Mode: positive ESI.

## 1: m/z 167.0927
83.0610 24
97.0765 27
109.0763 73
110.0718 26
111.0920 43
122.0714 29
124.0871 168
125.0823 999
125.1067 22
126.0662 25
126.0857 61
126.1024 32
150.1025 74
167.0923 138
Fragments: 125.0823 C5H9N4+, 124.0871 C6H10N3+, 111.0920 C6H11N2+, 109.0763 C6H9N2+. Likely formula C7H10N4O ([M+H]+, ion C7H11N4O+). Class: Organonitrogen compounds. Eluted at 7.7 min.
Ranked candidates for C7H10N4O [M+H]+: CC(=O)Nc1nc(C)nc(C)n1 (in silico) (0.06); CC(=O)Nc1nnc(C)c(C)n1 (in silico) (0.05); N-[6-(methylamino)pyrimidin-4-yl]acetamide, CNc1cc(NC(C)=O)ncn1 (0.04); other (0.85)

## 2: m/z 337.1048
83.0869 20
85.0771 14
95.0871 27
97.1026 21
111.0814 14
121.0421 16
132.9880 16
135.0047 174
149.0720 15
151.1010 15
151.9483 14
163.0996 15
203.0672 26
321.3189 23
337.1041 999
The ion is C18H18NaO5+. Eluted at 7.7 min.

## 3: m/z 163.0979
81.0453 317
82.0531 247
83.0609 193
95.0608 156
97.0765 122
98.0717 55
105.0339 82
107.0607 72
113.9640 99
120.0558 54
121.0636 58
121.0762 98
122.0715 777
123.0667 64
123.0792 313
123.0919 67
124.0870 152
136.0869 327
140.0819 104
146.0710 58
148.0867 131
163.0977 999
The ion is C8H11N4+. Eluted at 7.7 min.

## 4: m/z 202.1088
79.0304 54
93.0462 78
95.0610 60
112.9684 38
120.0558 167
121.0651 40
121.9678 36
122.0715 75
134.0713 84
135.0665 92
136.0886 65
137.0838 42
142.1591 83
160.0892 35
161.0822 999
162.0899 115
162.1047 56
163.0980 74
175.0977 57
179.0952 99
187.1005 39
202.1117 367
The ion is C10H12N5+. Eluted at 7.7 min.

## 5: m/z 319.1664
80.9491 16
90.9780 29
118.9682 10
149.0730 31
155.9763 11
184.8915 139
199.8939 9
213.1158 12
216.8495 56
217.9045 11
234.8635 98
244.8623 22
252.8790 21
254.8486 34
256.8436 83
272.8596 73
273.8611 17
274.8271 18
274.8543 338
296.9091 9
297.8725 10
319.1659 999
No annotation. Eluted at 7.8 min.

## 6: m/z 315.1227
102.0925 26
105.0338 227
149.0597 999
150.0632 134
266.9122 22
No confident match or formula. Eluted at 8.2 min.

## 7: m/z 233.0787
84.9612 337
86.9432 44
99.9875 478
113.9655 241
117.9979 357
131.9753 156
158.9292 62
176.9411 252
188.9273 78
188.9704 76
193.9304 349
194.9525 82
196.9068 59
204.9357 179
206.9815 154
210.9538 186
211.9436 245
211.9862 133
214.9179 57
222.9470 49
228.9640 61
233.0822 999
Unassigned. Eluted at 8.2 min.

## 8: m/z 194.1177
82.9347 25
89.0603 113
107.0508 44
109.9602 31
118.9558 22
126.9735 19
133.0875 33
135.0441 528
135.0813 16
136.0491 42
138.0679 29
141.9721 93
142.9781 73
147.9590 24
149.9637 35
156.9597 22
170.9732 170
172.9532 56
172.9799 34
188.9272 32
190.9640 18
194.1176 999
The ion is C11H16NO2+. Eluted at 8.5 min.

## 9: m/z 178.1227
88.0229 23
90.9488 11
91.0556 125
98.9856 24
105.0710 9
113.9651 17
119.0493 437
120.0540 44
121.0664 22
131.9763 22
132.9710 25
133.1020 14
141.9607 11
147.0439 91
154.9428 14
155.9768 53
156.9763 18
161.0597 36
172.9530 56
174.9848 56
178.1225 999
The ion is C11H16NO+. Eluted at 8.6 min.

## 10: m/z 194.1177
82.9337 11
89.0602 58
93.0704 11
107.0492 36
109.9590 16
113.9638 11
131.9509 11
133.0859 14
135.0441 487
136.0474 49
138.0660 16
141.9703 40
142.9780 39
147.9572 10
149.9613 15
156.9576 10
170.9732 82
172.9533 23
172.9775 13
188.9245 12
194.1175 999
The ion is C11H16NO2+. Eluted at 8.6 min.

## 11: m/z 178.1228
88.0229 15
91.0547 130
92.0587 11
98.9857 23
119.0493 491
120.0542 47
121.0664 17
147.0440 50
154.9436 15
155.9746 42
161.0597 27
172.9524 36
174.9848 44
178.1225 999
Assigned ions: 119.0493 C8H7O+, 91.0547 C7H7+. The ion is C11H16NO+. Eluted at 8.7 min.

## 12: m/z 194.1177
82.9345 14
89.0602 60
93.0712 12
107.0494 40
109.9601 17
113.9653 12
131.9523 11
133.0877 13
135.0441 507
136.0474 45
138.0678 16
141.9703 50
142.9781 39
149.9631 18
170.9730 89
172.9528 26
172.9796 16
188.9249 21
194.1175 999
Fragments: 135.0441 C8H7O2+, 107.0494 C7H7O+. The ion is C11H16NO2+. Eluted at 8.7 min.

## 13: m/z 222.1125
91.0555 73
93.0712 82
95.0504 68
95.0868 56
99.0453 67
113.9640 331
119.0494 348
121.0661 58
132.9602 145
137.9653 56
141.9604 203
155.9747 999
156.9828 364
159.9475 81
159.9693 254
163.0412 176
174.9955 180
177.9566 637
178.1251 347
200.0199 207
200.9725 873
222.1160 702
No confident match or formula. Eluted at 8.7 min.

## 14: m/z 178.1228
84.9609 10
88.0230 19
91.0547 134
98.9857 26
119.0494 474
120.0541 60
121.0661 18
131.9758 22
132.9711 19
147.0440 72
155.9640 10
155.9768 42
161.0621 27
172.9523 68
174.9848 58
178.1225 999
The ion is C11H16NO+. Eluted at 8.8 min.

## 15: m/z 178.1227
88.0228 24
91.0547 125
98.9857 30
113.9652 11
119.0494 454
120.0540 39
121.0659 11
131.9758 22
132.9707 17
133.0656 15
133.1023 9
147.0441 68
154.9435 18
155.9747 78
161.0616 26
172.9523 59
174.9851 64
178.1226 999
Peaks explained: 119.0494 C8H7O+, 91.0547 C7H7+. The ion is C11H16NO+. Eluted at 8.9 min.

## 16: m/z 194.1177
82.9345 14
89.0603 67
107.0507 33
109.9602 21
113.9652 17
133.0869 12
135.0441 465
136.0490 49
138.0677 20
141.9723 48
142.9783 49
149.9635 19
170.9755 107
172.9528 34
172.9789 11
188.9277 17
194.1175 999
The ion is C11H16NO2+. Eluted at 8.9 min.

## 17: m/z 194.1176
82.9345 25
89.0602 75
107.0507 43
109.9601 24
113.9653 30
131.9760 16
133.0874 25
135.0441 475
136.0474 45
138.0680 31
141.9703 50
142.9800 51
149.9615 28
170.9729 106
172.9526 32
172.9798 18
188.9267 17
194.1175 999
The ion is C11H16NO2+. Eluted at 9.0 min.

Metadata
Sample origin: Homo sapiens
Instrument: Q Exactive
Preparation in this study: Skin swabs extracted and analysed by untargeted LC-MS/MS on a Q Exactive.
Sample metadata: material: skin swab
Data set: MS Person Group 2
